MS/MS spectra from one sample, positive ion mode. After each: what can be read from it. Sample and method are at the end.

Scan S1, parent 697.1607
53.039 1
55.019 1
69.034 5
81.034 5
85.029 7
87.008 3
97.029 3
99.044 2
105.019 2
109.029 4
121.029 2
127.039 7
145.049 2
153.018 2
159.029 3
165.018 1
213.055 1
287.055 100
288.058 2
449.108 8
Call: Likely formula C30H32O19 ([M+H]+, ion C30H33O19+). Energy setting: 27.5.
Possible structures for C30H32O19 [M+H]+ (probability): O=C(O)CC(=O)OCC1OC(OCC2OC(Oc3c(-c4ccc(O)cc4)oc4cc(O)cc(O)c4c3=O)C(O)C(O)C2O)C(O)C(O)C1O (in silico) (0.09); O=C(O)CC(=O)OCC1OC(Oc2c(-c3ccc(OC4OC(CO)C(O)C(O)C4O)cc3)oc3cc(O)cc(O)c3c2=O)C(O)C(O)C1O (in silico) (0.04); Kaempferol 3-(6''-malonylglucoside)-7-glucoside, O=C(O)CC(=O)OCC1OC(Oc2c(-c3ccc(O)cc3)oc3cc(OC4OC(CO)C(O)C(O)C4O)cc(O)c3c2=O)C(O)C(O)C1O (0.04); not listed (0.83)
Peaks: 449.108 = C21H21O11+; 287.055 = C15H11O6+; 127.039 = C6H7O3+; 109.029 = C6H5O2+; 85.029 = C4H5O2+; 81.034 = C5H5O+; 69.034 = C4H5O+

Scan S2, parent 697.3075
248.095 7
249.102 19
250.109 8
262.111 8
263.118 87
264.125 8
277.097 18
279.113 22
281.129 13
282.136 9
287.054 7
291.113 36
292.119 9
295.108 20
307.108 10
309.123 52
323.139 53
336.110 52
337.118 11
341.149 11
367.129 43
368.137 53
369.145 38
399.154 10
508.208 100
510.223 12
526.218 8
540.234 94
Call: No confident match or formula. Energy setting: 27.5.

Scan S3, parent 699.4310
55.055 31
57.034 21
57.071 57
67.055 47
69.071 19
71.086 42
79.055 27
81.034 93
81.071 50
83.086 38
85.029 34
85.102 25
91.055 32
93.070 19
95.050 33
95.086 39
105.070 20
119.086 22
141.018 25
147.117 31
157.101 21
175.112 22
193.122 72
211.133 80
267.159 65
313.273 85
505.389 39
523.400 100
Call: The ion is C37H63O12+. Energy setting: 27.5.
Peaks: 523.400 = C31H55O6+; 505.389 = C31H53O5+; 313.273 = C19H37O3+; 267.159 = C15H23O4+; 211.133 = C12H19O3+; 193.122 = C12H17O2+; 175.112 = C12H15O+; 157.101 = C12H13+; 147.117 = C11H15+; 141.018 = C6H5O4+; 119.086 = C9H11+; 105.070 = C8H9+; 95.086 = C7H11+; 95.050 = C6H7O+; 93.070 = C7H9+; 91.055 = C7H7+; 85.102 = C6H13+; 85.029 = C4H5O2+; 83.086 = C6H11+; 81.071 = C6H9+; 81.034 = C5H5O+; 79.055 = C6H7+; 71.086 = C5H11+; 69.071 = C5H9+; 67.055 = C5H7+; 57.071 = C4H9+; 57.034 = C3H5O+; 55.055 = C4H7+

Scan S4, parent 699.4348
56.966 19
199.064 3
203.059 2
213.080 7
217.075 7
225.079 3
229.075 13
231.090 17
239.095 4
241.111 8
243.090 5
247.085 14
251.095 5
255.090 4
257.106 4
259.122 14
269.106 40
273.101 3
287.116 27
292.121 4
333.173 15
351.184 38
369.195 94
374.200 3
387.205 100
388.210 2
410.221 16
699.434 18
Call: Not annotated. Energy setting: 27.5.

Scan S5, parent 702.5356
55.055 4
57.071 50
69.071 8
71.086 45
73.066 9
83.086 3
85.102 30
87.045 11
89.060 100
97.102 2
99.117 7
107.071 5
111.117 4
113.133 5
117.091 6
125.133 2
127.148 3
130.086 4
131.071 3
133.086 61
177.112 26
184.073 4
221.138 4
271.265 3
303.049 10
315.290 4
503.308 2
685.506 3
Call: Likely formula C35H72O12 ([M+NH4]+, ion C35H76NO12+). Class: Organooxygen compounds. Energy setting: 27.5.
Possible structures for C35H72O12 [M+NH4]+ (probability): CCCCCCCCCCCCCOCCOCCOCCOCCOCCOCCOCCOCCOCCOCCOCCO (0.30); CC(C)CCCCCCCCCCOCCOCCOCCOCCOCCOCCOCCOCCOCCOCCOCCO (0.08); not listed (0.62)
Peaks: 315.290 = C19H39O3+; 221.138 = C10H21O5+; 177.112 = C8H17O4+; 133.086 = C6H13O3+; 117.091 = C6H13O2+; 113.133 = C8H17+; 111.117 = C8H15+; 107.071 = C4H11O3+; 99.117 = C7H15+; 89.060 = C4H9O2+; 87.045 = C4H7O2+; 85.102 = C6H13+; 73.066 = C4H9O+; 71.086 = C5H11+; 69.071 = C5H9+; 57.071 = C4H9+

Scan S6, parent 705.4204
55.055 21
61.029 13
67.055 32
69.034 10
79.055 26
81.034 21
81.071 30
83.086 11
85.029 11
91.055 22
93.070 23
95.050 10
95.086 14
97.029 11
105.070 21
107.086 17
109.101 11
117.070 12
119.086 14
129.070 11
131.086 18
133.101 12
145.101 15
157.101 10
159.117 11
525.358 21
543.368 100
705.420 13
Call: The ion is C39H61O11+. Energy setting: 27.5.
Peaks: 705.420 = precursor; 543.368 = C33H51O6+; 525.358 = C33H49O5+; 159.117 = C12H15+; 157.101 = C12H13+; 145.101 = C11H13+; 133.101 = C10H13+; 131.086 = C10H11+; 129.070 = C10H9+; 119.086 = C9H11+; 117.070 = C9H9+; 109.101 = C8H13+; 107.086 = C8H11+; 105.070 = C8H9+; 97.029 = C5H5O2+; 95.086 = C7H11+; 95.050 = C6H7O+; 93.070 = C7H9+; 91.055 = C7H7+; 85.029 = C4H5O2+; 83.086 = C6H11+; 81.071 = C6H9+; 81.034 = C5H5O+; 79.055 = C6H7+; 69.034 = C4H5O+; 67.055 = C5H7+; 61.029 = C2H5O2+; 55.055 = C4H7+

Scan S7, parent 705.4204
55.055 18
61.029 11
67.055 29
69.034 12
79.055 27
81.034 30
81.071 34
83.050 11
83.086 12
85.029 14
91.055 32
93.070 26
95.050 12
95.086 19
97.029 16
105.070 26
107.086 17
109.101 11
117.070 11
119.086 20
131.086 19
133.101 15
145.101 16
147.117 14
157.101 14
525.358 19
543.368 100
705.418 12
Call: The ion is C39H61O11+. Energy setting: 27.5.
Peaks: 705.418 = precursor; 543.368 = C33H51O6+; 525.358 = C33H49O5+; 157.101 = C12H13+; 147.117 = C11H15+; 145.101 = C11H13+; 133.101 = C10H13+; 131.086 = C10H11+; 119.086 = C9H11+; 117.070 = C9H9+; 109.101 = C8H13+; 107.086 = C8H11+; 105.070 = C8H9+; 97.029 = C5H5O2+; 95.086 = C7H11+; 95.050 = C6H7O+; 93.070 = C7H9+; 91.055 = C7H7+; 85.029 = C4H5O2+; 83.086 = C6H11+; 83.050 = C5H7O+; 81.071 = C6H9+; 81.034 = C5H5O+; 79.055 = C6H7+; 69.034 = C4H5O+; 67.055 = C5H7+; 61.029 = C2H5O2+; 55.055 = C4H7+

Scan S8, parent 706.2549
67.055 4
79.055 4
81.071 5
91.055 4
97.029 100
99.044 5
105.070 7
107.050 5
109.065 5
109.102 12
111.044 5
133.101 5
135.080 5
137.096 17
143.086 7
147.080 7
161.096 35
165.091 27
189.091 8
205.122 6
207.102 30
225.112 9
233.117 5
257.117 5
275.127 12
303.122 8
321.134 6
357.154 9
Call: Best ion formula, uncertain: C30H44NO18+. Energy setting: 27.5.
Peaks: 357.154 = C17H25O8+; 321.134 = C17H21O6+; 303.122 = C17H19O5+; 275.127 = C16H19O4+; 257.117 = C16H17O3+; 233.117 = C14H17O3+; 225.112 = C12H17O4+; 207.102 = C12H15O3+; 205.122 = C13H17O2+; 189.091 = C12H13O2+; 165.091 = C10H13O2+; 161.096 = C11H13O+; 147.080 = C10H11O+; 143.086 = C11H11+; 137.096 = C9H13O+; 135.080 = C9H11O+; 133.101 = C10H13+; 111.044 = C6H7O2+; 109.102 = C8H13+; 109.065 = C7H9O+; 107.050 = C7H7O+; 105.070 = C8H9+; 99.044 = C5H7O2+; 97.029 = C5H5O2+; 91.055 = C7H7+; 81.071 = C6H9+; 79.055 = C6H7+; 67.055 = C5H7+

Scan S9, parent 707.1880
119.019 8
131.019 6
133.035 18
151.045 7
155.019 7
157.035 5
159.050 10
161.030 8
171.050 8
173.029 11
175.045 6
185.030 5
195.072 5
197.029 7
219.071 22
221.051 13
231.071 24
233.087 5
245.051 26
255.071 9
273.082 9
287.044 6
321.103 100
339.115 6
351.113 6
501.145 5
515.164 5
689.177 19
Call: Unassigned. Energy setting: 27.5.

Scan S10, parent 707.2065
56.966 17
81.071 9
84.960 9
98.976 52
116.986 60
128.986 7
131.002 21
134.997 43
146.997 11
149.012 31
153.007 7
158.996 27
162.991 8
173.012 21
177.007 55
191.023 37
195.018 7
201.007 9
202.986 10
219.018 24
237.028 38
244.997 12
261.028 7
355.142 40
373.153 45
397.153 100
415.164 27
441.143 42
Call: Not annotated. Energy setting: 27.5.

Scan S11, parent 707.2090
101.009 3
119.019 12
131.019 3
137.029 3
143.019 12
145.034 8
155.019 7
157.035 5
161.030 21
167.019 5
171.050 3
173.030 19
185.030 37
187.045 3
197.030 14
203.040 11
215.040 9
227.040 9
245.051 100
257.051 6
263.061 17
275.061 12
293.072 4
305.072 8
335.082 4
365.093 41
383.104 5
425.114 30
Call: No confident match or formula. Energy setting: 27.5.

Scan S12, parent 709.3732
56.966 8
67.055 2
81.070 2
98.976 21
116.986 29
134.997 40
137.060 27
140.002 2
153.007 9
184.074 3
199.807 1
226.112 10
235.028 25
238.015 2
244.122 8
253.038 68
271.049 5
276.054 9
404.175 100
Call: Not annotated. Energy setting: 27.5.

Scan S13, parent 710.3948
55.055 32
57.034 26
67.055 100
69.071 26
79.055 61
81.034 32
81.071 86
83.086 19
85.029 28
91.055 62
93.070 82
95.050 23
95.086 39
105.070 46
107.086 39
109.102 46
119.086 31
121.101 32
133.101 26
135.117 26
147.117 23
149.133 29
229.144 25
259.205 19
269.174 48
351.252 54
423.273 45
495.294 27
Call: Likely formula C33H56O15 ([M+NH4]+, ion C33H60NO15+). Energy setting: 27.5.
Peaks: 423.273 = C24H39O6+; 351.252 = C21H35O4+; 269.174 = C15H25O4+; 259.205 = C18H27O+; 229.144 = C12H21O4+; 149.133 = C11H17+; 147.117 = C11H15+; 135.117 = C10H15+; 133.101 = C10H13+; 121.101 = C9H13+; 119.086 = C9H11+; 109.102 = C8H13+; 107.086 = C8H11+; 105.070 = C8H9+; 95.086 = C7H11+; 95.050 = C6H7O+; 93.070 = C7H9+; 91.055 = C7H7+; 85.029 = C4H5O2+; 83.086 = C6H11+; 81.071 = C6H9+; 81.034 = C5H5O+; 79.055 = C6H7+; 69.071 = C5H9+; 67.055 = C5H7+; 57.034 = C3H5O+; 55.055 = C4H7+

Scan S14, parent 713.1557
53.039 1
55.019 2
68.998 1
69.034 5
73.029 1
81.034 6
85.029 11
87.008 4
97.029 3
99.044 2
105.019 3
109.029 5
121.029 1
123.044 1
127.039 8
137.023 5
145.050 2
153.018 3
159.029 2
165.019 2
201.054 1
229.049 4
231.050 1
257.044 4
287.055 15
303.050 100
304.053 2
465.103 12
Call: Likely formula C30H32O20 ([M+H]+, ion C30H33O20+). Energy setting: 27.5.
Possible structures for C30H32O20 [M+H]+ (probability): O=C(O)CC(=O)OCC1OC(Oc2c(-c3ccc(OC4OC(CO)C(O)C(O)C4O)c(O)c3)oc3cc(O)cc(O)c3c2=O)C(O)C(O)C1O (0.13); O=C(O)CC(=O)OCC1OC(OCC2OC(Oc3c(-c4ccc(O)c(O)c4)oc4cc(O)cc(O)c4c3=O)C(O)C(O)C2O)C(O)C(O)C1O (in silico) (0.11); O=C(O)CC(=O)OCC1OC(Oc2c(-c3ccc(O)c(OC4OC(CO)C(O)C(O)C4O)c3)oc3cc(O)cc(O)c3c2=O)C(O)C(O)C1O (in silico) (0.03); not listed (0.73)
Peaks: 465.103 = C21H21O12+; 303.050 = C15H11O7+; 287.055 = C15H11O6+; 137.023 = C7H5O3+; 127.039 = C6H7O3+; 109.029 = C6H5O2+; 87.008 = C3H3O3+; 85.029 = C4H5O2+; 81.034 = C5H5O+; 69.034 = C4H5O+

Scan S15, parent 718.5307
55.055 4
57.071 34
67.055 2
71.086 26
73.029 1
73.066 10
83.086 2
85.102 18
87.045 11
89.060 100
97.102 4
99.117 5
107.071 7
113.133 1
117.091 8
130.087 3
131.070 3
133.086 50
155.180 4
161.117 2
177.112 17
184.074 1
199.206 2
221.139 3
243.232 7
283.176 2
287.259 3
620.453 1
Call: Likely formula C35H72O13 ([M+NH4]+, ion C35H76NO13+). Class: Organooxygen compounds. Energy setting: 27.5.
Possible structures for C35H72O13 [M+NH4]+ (probability): CCCCCCCCCCCOCCOCCOCCOCCOCCOCCOCCOCCOCCOCCOCCOCCO (0.48); not listed (0.52)
Peaks: 243.232 = C15H31O2+; 177.112 = C8H17O4+; 155.180 = C11H23+; 133.086 = C6H13O3+; 117.091 = C6H13O2+; 107.071 = C4H11O3+; 99.117 = C7H15+; 89.060 = C4H9O2+; 87.045 = C4H7O2+; 85.102 = C6H13+; 73.066 = C4H9O+; 71.086 = C5H11+; 57.071 = C4H9+

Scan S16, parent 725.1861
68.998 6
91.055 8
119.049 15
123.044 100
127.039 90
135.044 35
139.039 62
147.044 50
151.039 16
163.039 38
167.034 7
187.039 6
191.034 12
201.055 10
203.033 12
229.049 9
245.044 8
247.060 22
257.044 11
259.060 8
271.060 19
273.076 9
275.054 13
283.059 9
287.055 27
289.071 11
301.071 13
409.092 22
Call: Likely formula C39H32O14 ([M+H]+, ion C39H33O14+). Class: Flavonoids. Energy setting: 27.5.
Peaks: 409.092 = C22H17O8+; 301.071 = C16H13O6+; 289.071 = C15H13O6+; 287.055 = C15H11O6+; 283.059 = C16H11O5+; 275.054 = C14H11O6+; 273.076 = C15H13O5+; 271.060 = C15H11O5+; 259.060 = C14H11O5+; 257.044 = C14H9O5+; 247.060 = C13H11O5+; 245.044 = C13H9O5+; 229.049 = C13H9O4+; 203.033 = C11H7O4+; 201.055 = C12H9O3+; 191.034 = C10H7O4+; 187.039 = C11H7O3+; 167.034 = C8H7O4+; 163.039 = C9H7O3+; 151.039 = C8H7O3+; 147.044 = C9H7O2+; 139.039 = C7H7O3+; 135.044 = C8H7O2+; 127.039 = C6H7O3+; 123.044 = C7H7O2+; 119.049 = C8H7O+; 91.055 = C7H7+; 68.998 = C3HO2+

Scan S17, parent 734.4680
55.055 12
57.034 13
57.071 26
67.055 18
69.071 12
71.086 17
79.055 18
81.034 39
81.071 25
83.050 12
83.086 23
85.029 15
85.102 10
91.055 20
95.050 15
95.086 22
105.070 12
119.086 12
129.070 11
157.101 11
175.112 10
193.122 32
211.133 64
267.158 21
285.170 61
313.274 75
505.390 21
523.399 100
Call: Likely formula C37H64O13 ([M+NH4]+, ion C37H68NO13+). Energy setting: 27.5.
Possible structures for C37H64O13 [M+NH4]+ (probability): CCCCCCCCCCCCCCCC(=O)OCC(COC1OC(C(=O)O)C(O)C(O)C1O)OC(=O)CCCCCCCC(O)C=CC=O (in silico) (0.11); not listed (0.89)
Peaks: 523.399 = C31H55O6+; 505.390 = C31H53O5+; 313.274 = C19H37O3+; 285.170 = C15H25O5+; 211.133 = C12H19O3+; 193.122 = C12H17O2+; 175.112 = C12H15O+; 157.101 = C12H13+; 129.070 = C10H9+; 119.086 = C9H11+; 105.070 = C8H9+; 95.086 = C7H11+; 95.050 = C6H7O+; 91.055 = C7H7+; 85.102 = C6H13+; 85.029 = C4H5O2+; 83.086 = C6H11+; 83.050 = C5H7O+; 81.071 = C6H9+; 81.034 = C5H5O+; 79.055 = C6H7+; 71.086 = C5H11+; 69.071 = C5H9+; 67.055 = C5H7+; 57.071 = C4H9+; 57.034 = C3H5O+; 55.055 = C4H7+

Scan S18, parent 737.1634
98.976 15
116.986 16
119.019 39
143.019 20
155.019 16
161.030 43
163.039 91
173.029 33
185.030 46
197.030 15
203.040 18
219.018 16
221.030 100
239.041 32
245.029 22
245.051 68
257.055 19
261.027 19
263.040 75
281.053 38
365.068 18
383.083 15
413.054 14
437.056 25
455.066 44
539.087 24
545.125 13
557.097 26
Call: Unassigned. Energy setting: 27.5.

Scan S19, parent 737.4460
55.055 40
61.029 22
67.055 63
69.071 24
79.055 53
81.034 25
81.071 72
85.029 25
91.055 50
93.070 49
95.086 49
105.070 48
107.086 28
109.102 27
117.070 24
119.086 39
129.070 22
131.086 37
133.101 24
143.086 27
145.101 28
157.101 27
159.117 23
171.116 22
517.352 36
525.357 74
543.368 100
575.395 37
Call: The ion is C40H65O12+. Energy setting: 27.5.
Peaks: 575.395 = C34H55O7+; 543.368 = C33H51O6+; 525.357 = C33H49O5+; 517.352 = C31H49O6+; 171.116 = C13H15+; 159.117 = C12H15+; 157.101 = C12H13+; 145.101 = C11H13+; 143.086 = C11H11+; 133.101 = C10H13+; 131.086 = C10H11+; 129.070 = C10H9+; 119.086 = C9H11+; 117.070 = C9H9+; 109.102 = C8H13+; 107.086 = C8H11+; 105.070 = C8H9+; 95.086 = C7H11+; 93.070 = C7H9+; 91.055 = C7H7+; 85.029 = C4H5O2+; 81.071 = C6H9+; 81.034 = C5H5O+; 79.055 = C6H7+; 69.071 = C5H9+; 67.055 = C5H7+; 61.029 = C2H5O2+; 55.055 = C4H7+

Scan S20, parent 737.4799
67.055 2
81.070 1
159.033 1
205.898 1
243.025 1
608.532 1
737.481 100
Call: Unknown. Energy setting: 27.5.

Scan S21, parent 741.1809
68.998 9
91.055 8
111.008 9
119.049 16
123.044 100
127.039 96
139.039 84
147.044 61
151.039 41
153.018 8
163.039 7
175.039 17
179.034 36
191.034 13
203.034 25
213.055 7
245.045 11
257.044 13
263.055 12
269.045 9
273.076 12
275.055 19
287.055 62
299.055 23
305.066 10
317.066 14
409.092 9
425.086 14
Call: Likely formula C39H32O15 ([M+H]+, ion C39H33O15+). Class: Flavonoids. Energy setting: 27.5.
Possible structures for C39H32O15 [M+H]+ (probability): cinchonain IIa, O=C1CC(c2ccc(O)c(O)c2)c2c(cc(O)c3c2OC(c2ccc(O)c(O)c2)C(O)C3c2c(O)cc(O)c3c2OC(c2ccc(O)c(O)c2)C(O)C3)O1 (0.12); not listed (0.88)
Peaks: 425.086 = C22H17O9+; 409.092 = C22H17O8+; 317.066 = C16H13O7+; 305.066 = C15H13O7+; 299.055 = C16H11O6+; 287.055 = C15H11O6+; 275.055 = C14H11O6+; 273.076 = C15H13O5+; 269.045 = C15H9O5+; 263.055 = C13H11O6+; 257.044 = C14H9O5+; 245.045 = C13H9O5+; 213.055 = C13H9O3+; 203.034 = C11H7O4+; 191.034 = C10H7O4+; 179.034 = C9H7O4+; 175.039 = C10H7O3+; 163.039 = C9H7O3+; 153.018 = C7H5O4+; 151.039 = C8H7O3+; 147.044 = C9H7O2+; 139.039 = C7H7O3+; 127.039 = C6H7O3+; 123.044 = C7H7O2+; 119.049 = C8H7O+; 111.008 = C5H3O3+; 91.055 = C7H7+; 68.998 = C3HO2+

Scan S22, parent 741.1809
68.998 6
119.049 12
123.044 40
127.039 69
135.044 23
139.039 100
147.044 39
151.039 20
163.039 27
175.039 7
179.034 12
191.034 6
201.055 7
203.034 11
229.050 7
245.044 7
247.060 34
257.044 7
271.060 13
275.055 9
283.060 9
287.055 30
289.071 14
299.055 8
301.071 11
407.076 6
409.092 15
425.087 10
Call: Likely formula C39H32O15 ([M+H]+, ion C39H33O15+). Class: Flavonoids. Energy setting: 27.5.
Possible structures for C39H32O15 [M+H]+ (probability): cinchonain IIa, O=C1CC(c2ccc(O)c(O)c2)c2c(cc(O)c3c2OC(c2ccc(O)c(O)c2)C(O)C3c2c(O)cc(O)c3c2OC(c2ccc(O)c(O)c2)C(O)C3)O1 (0.12); not listed (0.88)
Peaks: 425.087 = C22H17O9+; 409.092 = C22H17O8+; 407.076 = C22H15O8+; 301.071 = C16H13O6+; 299.055 = C16H11O6+; 289.071 = C15H13O6+; 287.055 = C15H11O6+; 283.060 = C16H11O5+; 275.055 = C14H11O6+; 271.060 = C15H11O5+; 257.044 = C14H9O5+; 247.060 = C13H11O5+; 245.044 = C13H9O5+; 229.050 = C13H9O4+; 203.034 = C11H7O4+; 201.055 = C12H9O3+; 191.034 = C10H7O4+; 179.034 = C9H7O4+; 175.039 = C10H7O3+; 163.039 = C9H7O3+; 151.039 = C8H7O3+; 147.044 = C9H7O2+; 139.039 = C7H7O3+; 135.044 = C8H7O2+; 127.039 = C6H7O3+; 123.044 = C7H7O2+; 119.049 = C8H7O+; 68.998 = C3HO2+

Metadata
Study organism: Indigofera bungeana
Acquired on: Q Exactive
Data set: Reference metabolome of Indigofera bungeana, several tissues, redundant spectra removed
